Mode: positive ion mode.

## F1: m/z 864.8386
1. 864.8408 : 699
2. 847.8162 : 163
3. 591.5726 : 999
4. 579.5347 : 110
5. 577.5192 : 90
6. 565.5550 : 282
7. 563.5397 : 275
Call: Tentative composition C55H110NO5+. It comes off at 11.1 min.
Peak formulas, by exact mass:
- m/z 563.5397 C37H71O3+
- m/z 565.5550 C37H73O3+
- m/z 579.5347 C37H71O4+
- m/z 591.5726 C39H75O3+
- m/z 847.8162 C55H107O5+
- m/z 864.8408 C55H110NO5+ (precursor)

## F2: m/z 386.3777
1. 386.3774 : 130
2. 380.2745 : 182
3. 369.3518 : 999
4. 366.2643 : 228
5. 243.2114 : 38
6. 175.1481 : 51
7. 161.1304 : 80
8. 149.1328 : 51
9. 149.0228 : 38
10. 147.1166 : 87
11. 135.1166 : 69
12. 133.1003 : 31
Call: Composition C27H48N+; not identified further. Likely class: Steroids and steroid derivatives. It comes off at 11.1 min.
Peak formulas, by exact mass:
- m/z 135.1166 C10H15+
- m/z 147.1166 C11H15+
- m/z 149.1328 C11H17+
- m/z 175.1481 C13H19+
- m/z 369.3518 C27H45+
- m/z 386.3774 C27H48N+ (precursor)

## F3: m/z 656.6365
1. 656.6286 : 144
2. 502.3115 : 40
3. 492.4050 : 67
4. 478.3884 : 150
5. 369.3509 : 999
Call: Fragments are those of a cholesteryl ester. Mass fits CE 17:0, C44H78O2, as [M+NH4]+. It comes off at 11.1 min.
Peak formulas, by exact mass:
- m/z 369.3509 C27H45+
- m/z 656.6286 C44H82NO2+ (precursor)

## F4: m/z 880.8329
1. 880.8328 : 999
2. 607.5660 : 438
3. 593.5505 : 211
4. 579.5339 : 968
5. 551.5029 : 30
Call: Lipid: TG 52:0 (C55H106O6, [M+NH4]+). Sum composition; the individual chains are not resolved. It comes off at 11.0 min.
Peak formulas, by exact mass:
- m/z 579.5339 C37H71O4+
- m/z 593.5505 C38H73O4+
- m/z 607.5660 C39H75O4+
- m/z 880.8328 C55H110NO6+ (precursor)

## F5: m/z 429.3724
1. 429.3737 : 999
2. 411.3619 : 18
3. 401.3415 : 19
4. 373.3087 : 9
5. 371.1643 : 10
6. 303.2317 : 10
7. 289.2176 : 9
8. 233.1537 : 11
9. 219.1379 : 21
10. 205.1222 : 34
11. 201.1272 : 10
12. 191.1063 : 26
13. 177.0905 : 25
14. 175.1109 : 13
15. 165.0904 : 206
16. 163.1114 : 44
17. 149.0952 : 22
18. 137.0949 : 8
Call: Composition C29H49O2+; not identified further. Likely class: Prenol lipids. It comes off at 11.3 min.
Peak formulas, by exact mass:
- m/z 137.0949 C9H13O+
- m/z 149.0952 C10H13O+
- m/z 163.1114 C11H15O+
- m/z 165.0904 C10H13O2+
- m/z 175.1109 C12H15O+
- m/z 177.0905 C11H13O2+
- m/z 191.1063 C12H15O2+
- m/z 201.1272 C14H17O+
- m/z 205.1222 C13H17O2+
- m/z 219.1379 C14H19O2+
- m/z 233.1537 C15H21O2+
- m/z 289.2176 C19H29O2+
- m/z 303.2317 C20H31O2+
- m/z 373.3087 C25H41O2+
- m/z 401.3415 C27H45O2+
- m/z 411.3619 C29H47O+
- m/z 429.3737 C29H49O2+ (precursor)

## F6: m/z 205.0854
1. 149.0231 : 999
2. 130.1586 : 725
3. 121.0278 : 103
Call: Composition C12H13O3+; not identified further. Likely class: Benzene and substituted derivatives. Possibly formed in the source. It comes off at 11.2 min.
Peak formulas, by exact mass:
- m/z 121.0278 C7H5O2+
- m/z 149.0231 C8H5O3+

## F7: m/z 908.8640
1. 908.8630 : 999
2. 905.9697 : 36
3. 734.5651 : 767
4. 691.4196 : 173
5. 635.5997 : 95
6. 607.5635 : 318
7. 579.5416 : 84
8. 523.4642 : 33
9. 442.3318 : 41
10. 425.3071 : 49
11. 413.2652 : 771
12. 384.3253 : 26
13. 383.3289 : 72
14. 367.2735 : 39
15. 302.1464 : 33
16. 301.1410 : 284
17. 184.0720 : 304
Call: triacylglycerol; TG 54:0; C57H110O6; [M+NH4]+. Only the total of carbons and double bonds is known. It comes off at 11.2 min.
Peak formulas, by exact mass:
- m/z 383.3289 C27H43O+
- m/z 607.5635 C39H75O4+
- m/z 635.5997 C41H79O4+
- m/z 908.8630 C57H114NO6+ (precursor)

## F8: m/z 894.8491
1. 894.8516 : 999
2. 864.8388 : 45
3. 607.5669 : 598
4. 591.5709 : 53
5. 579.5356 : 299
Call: Lipid: TG 53:0 (C56H108O6, [M+NH4]+). Sum composition; the individual chains are not resolved. It comes off at 11.1 min.
Peak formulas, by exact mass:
- m/z 579.5356 C37H71O4+
- m/z 591.5709 C39H75O3+
- m/z 607.5669 C39H75O4+
- m/z 864.8388 C55H110NO5+
- m/z 894.8516 C56H112NO6+ (precursor)

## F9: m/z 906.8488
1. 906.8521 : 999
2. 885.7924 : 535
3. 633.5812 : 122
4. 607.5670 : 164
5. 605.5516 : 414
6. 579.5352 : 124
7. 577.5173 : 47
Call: triacylglycerol; TG 54:1; C57H108O6; [M+NH4]+. Sum composition; the individual chains are not resolved. It comes off at 11.0 min.
Peak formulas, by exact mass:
- m/z 577.5173 C37H69O4+
- m/z 579.5352 C37H71O4+
- m/z 605.5516 C39H73O4+
- m/z 607.5670 C39H75O4+
- m/z 633.5812 C41H77O4+
- m/z 906.8521 C57H112NO6+ (precursor)

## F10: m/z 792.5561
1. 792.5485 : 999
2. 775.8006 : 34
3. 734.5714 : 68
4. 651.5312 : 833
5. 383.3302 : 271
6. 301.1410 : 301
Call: PE 40:6, C45H78NO8P, [M+H]+; phosphatidylethanolamine by its class-specific fragments. Only the total of carbons and double bonds is known. It comes off at 11.4 min.
Peak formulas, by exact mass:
- m/z 383.3302 C27H43O+
- m/z 792.5485 C45H79NO8P+ (precursor)

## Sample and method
Organism or sample type: Mus musculus
This injection: method: QTOF positive mode; genotype: ABCA1/ABCG1 double knockout, RPE specific (Tyrosinase Cre); sex: male; material: retinal tissue; time: 1 year old
Dataset: Metabolomics Workbench ST000681 - GNPS - Retinal tissue knockout to study efflux of cholesterol (AGCA1/G1 double KO - TY and LysM cre)
Repository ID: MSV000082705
